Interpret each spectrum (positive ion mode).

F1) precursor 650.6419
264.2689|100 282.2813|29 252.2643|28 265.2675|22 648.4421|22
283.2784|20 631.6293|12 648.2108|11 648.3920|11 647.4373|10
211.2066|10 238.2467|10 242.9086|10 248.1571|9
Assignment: Head-group and chain ions give ceramide: Cer 18:1;O2/24:0, C42H83NO3, [M+H]+. Retention time: 760 s.
Assigned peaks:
- 282.2813: C18H36NO+
- 264.2689: C18H34N+
- 211.2066: C14H27O+

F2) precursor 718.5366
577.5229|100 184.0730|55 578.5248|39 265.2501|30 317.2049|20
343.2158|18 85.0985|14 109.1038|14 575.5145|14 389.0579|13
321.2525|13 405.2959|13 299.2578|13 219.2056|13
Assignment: The ion is C39H77NO8P+. Likely class: Glycerophospholipids. Retention time: 465 s.
Assigned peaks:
- 577.5229: C37H69O4+
- 575.5145: C34H72O4P+
- 299.2578: C18H35O3+
- 184.0730: C5H15NO4P+

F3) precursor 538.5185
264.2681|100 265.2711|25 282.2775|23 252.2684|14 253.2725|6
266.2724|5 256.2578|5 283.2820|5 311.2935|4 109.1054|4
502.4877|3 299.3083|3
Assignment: [M+H]+ of Cer 18:1;O2/16:0, C34H67NO3 (rule-based lipid annotation). Retention time: 749 s.
Assigned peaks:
- 311.2935: C20H39O2+
- 282.2775: C18H36NO+
- 264.2681: C18H34N+
- 252.2684: C17H34N+

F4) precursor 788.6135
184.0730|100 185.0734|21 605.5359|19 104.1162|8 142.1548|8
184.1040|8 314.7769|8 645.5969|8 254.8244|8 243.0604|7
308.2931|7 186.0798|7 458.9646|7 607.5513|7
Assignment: PC 36:1, C44H86NO8P, [M+H]+; phosphatidylcholine by its class-specific fragments. Retention time: 479 s.
Assigned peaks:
- 645.5969: C39H82O4P+
- 308.2931: C20H38NO+
- 184.0730: C5H15NO4P+

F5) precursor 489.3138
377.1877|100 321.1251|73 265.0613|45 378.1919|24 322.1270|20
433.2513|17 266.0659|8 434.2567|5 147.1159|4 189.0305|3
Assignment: Ion C29H46O4P+, likely [M+H]+ of C29H45O4P; structure open. Likely class: Organic phosphoric acids and derivatives. Retention time: 594 s.
Chance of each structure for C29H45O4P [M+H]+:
- bis(2,4-ditert-butylphenyl) methyl phosphate, COP(=O)(Oc1ccc(C(C)(C)C)cc1C(C)(C)C)Oc1ccc(C(C)(C)C)cc1C(C)(C)C 0.30
- Cc1cc(C(C)(C)C)c(OP(=O)(O)Oc2ccc(C(C)(C)C)cc2C(C)(C)C)c(C(C)(C)C)c1 (in silico) 0.08
- something else 0.62
Assigned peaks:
- 433.2513: C25H38O4P+
- 377.1877: C21H30O4P+
- 321.1251: C17H22O4P+
- 265.0613: C13H14O4P+
- 147.1159: C11H15+

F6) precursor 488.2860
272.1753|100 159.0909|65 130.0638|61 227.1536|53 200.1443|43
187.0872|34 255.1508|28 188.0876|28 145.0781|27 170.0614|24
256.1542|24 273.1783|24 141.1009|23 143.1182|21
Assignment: Ion C25H38N5O5+, likely [M+H]+ of C25H37N5O5; structure open. Likely class: Polypeptides. Retention time: 244 s.
Chance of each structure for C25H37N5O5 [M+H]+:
- CC(C)CC(NC(=O)C(N)Cc1c[nH]c2ccccc12)C(=O)NC(CC(C)C)C(=O)NCC(=O)O (in silico) 0.06
- CCC(C)C(NC(=O)C(N)Cc1c[nH]c2ccccc12)C(=O)NC(CC(C)C)C(=O)NCC(=O)O (in silico) 0.05
- something else 0.89
Assigned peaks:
- 272.1753: C16H22N3O+
- 255.1508: C16H19N2O+
- 227.1536: C15H19N2+
- 200.1443: C14H18N+
- 187.0872: C11H11N2O+
- 170.0614: C11H8NO+
- 159.0909: C10H11N2+
- 143.1182: C7H15N2O+

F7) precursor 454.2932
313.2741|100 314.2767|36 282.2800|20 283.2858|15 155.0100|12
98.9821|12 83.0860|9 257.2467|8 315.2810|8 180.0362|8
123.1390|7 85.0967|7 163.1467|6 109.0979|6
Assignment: Level 3: LPE 16:0 | C21H44NO7P | [M+H]+. The spectrum gives chain length, not branching or attachment site. Retention time: 401 s.
Assigned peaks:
- 313.2741: C19H37O3+
- 282.2800: C18H36NO+
- 257.2467: C16H33O2+
- 155.0100: C3H8O5P+
- 83.0860: C6H11+

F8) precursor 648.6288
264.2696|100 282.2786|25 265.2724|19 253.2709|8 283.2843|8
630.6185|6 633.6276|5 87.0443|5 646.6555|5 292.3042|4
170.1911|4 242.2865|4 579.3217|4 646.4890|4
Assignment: Cer 18:1;O2/24:1, C42H81NO3, [M+H]+; ceramide by its class-specific fragments. Retention time: 765 s.
Assigned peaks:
- 630.6185: C42H80NO2+
- 282.2786: C18H36NO+
- 264.2696: C18H34N+
- 170.1911: C11H24N+
- 87.0443: C4H7O2+

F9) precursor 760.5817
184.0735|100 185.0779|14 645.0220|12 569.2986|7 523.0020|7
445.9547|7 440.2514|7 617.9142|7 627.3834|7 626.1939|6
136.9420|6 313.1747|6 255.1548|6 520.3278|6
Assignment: phosphatidylcholine; PC 34:1; C42H82NO8P; [M+H]+. Retention time: 406 s.
Assigned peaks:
- 184.0735: C5H15NO4P+

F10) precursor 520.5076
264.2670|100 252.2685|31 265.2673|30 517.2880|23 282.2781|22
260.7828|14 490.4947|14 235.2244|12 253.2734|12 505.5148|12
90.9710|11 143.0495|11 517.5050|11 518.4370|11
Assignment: Fragments are those of a ceramide. Mass fits Cer 18:1;O2/16:0, C34H67NO3, as [M+H-H2O]+. Retention time: 749 s.
Assigned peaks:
- 490.4947: C33H64NO+
- 282.2781: C18H36NO+
- 264.2670: C18H34N+
- 252.2685: C17H34N+

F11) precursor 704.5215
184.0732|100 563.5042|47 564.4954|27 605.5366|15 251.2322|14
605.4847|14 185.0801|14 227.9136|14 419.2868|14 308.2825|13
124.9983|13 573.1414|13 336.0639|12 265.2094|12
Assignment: The ion is C38H75NO8P+. Retention time: 528 s.
Assigned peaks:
- 563.5042: C36H67O4+
- 185.0801: C9H13O4+
- 184.0732: C5H15NO4P+

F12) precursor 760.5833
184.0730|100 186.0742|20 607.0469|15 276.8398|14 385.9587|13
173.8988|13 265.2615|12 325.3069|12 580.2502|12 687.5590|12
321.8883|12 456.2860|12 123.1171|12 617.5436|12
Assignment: Level 3: PC 34:1 | C42H82NO8P | [M+H]+. Retention time: 802 s.
Assigned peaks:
- 184.0730: C5H15NO4P+
- 123.1171: C9H15+

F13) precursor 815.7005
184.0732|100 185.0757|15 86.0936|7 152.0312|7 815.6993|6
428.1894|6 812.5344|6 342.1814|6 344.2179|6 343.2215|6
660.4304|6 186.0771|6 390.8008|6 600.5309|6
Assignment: SM 42:1;O2, C47H95N2O6P, [M+H]+; sphingomyelin by its class-specific fragments. Retention time: 481 s.
Assigned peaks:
- 815.6993: C47H96N2O6P+ (precursor)
- 344.2179: C14H35NO6P+
- 342.1814: C17H29NO4P+
- 184.0732: C5H15NO4P+

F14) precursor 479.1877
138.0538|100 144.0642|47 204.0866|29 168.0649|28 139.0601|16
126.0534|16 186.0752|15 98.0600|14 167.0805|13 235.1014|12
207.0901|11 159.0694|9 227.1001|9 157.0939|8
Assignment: The ion is C19H31N2O12+. Retention time: 41 s.
Assigned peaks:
- 207.0901: C14H11N2+
- 204.0866: C8H14NO5+
- 186.0752: C8H12NO4+
- 168.0649: C8H10NO3+
- 167.0805: C8H11N2O2+
- 144.0642: C6H10NO3+
- 138.0538: C7H8NO2+
- 98.0600: C5H8NO+

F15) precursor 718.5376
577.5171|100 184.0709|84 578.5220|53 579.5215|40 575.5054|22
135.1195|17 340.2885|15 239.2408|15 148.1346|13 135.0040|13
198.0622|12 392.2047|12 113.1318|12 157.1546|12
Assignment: The ion is C39H77NO8P+. Likely class: Glycerophospholipids. Retention time: 497 s.
Assigned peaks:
- 577.5171: C37H69O4+
- 575.5054: C37H67O4+
- 113.1318: C8H17+

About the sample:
Source given for the study: Homo sapiens
Acquired on: maXis
Study design: Cystic fibrosis bacterial and fungal isolates were grown in artificial sputum medium in plate format and profiled by LC-MS/MS. The design is a collection of isolates with blanks and mixed-culture controls, not a designed comparison.
Preparation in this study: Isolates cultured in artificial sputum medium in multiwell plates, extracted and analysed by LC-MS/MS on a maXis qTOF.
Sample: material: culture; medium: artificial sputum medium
Data set: CF Strains ASM Media
